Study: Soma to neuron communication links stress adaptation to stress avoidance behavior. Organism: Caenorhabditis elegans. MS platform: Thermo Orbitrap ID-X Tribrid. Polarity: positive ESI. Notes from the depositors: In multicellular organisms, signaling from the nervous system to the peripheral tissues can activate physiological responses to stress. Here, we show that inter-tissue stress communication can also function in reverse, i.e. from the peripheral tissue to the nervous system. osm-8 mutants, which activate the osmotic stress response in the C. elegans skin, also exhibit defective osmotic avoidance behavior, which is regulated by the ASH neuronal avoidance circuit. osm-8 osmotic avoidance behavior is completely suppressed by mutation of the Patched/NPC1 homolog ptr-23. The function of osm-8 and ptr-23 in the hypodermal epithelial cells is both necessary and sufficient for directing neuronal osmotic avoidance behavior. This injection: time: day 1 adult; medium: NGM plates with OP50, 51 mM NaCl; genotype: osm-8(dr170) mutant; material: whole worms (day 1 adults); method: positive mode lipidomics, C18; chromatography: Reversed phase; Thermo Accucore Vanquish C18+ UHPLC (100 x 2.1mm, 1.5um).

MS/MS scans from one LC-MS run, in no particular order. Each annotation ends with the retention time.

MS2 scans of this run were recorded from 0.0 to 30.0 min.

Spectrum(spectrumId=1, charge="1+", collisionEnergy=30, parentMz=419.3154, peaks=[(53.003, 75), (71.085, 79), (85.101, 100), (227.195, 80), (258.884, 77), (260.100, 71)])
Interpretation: The ion is C26H43O4+. Observed at 22.0 min.
Ranked candidates for C26H42O4 [M+H]+: Diisononyl phthalate, CC(C)CCCCCCOC(=O)c1ccccc1C(=O)OCCCCCCC(C)C 26%; bis(2,3-dimethylheptan-2-yl) benzene-1,2-dicarboxylate, CCCCC(C)C(C)(C)OC(=O)c1ccccc1C(=O)OC(C)(C)C(C)CCCC 4%; Bis(3,5,5-trimethylhexyl) phthalate, CC(CCOC(=O)c1ccccc1C(=O)OCCC(C)CC(C)(C)C)CC(C)(C)C 4%; something else 66%

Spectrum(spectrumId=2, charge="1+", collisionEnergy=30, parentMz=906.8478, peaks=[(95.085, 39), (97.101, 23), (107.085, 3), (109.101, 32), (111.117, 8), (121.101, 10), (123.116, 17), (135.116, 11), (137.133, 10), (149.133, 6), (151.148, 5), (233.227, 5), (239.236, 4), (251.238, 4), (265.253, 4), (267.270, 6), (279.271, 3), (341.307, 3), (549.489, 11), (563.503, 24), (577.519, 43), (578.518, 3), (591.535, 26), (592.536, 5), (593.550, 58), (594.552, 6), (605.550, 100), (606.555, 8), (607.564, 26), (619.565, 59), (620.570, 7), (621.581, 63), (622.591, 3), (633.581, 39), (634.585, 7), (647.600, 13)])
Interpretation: triacylglycerol; TG 54:1; C57H108O6; [M+NH4]+. Observed at 21.6 min.

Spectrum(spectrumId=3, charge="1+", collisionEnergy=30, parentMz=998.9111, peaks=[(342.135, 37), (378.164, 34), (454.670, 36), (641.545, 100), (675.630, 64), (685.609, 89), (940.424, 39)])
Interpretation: [M+NH4]+ of TG 61:4, C64H116O6 (rule-based lipid annotation). Observed at 21.7 min.

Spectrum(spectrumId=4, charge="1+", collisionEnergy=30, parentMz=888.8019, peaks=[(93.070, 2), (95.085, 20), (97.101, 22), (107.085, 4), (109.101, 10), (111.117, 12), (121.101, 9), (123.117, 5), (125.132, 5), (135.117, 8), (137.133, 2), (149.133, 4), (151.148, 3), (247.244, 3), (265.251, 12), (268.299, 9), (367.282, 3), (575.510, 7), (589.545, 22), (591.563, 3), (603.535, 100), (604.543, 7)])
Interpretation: C56H106NO6+; most likely C56H102O6 as [M+NH4]+. No structure assigned. Observed at 21.5 min.

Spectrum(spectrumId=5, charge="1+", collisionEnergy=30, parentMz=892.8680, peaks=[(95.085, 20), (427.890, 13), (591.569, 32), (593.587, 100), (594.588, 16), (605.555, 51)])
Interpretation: Ion formula probably C57H114NO5+. Observed at 21.8 min.

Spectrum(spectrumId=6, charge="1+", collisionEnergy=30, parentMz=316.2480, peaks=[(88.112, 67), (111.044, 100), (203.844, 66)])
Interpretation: The ion is C17H34NO4+. Observed at 27.5 min.

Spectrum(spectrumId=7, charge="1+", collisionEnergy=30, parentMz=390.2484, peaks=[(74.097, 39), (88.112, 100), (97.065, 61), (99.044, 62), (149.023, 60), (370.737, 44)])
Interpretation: Ion formula probably C19H36NO7+. Observed at 27.7 min.

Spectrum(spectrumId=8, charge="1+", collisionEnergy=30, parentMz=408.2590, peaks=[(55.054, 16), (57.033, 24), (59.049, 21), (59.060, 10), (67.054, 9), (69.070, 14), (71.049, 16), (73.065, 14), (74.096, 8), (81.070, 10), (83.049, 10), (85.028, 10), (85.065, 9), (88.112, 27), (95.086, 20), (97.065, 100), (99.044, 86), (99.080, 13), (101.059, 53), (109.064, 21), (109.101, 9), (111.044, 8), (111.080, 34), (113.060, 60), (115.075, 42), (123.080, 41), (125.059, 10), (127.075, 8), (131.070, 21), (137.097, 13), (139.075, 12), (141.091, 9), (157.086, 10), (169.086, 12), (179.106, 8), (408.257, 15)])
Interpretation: The ion is C19H38NO8+. Observed at 27.0 min.

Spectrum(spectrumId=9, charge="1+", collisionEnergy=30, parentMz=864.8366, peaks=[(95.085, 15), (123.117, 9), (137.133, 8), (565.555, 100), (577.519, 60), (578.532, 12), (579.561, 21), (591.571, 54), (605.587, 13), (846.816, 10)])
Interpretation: Ion formula probably C55H110NO5+. Observed at 21.6 min.

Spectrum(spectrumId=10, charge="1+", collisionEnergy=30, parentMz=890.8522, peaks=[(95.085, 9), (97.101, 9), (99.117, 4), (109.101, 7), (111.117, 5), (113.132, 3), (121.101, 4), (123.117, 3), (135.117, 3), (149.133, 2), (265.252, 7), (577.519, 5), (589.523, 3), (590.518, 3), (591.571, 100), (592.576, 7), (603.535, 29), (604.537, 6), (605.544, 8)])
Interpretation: Ion formula probably C57H112NO5+. Observed at 21.6 min.
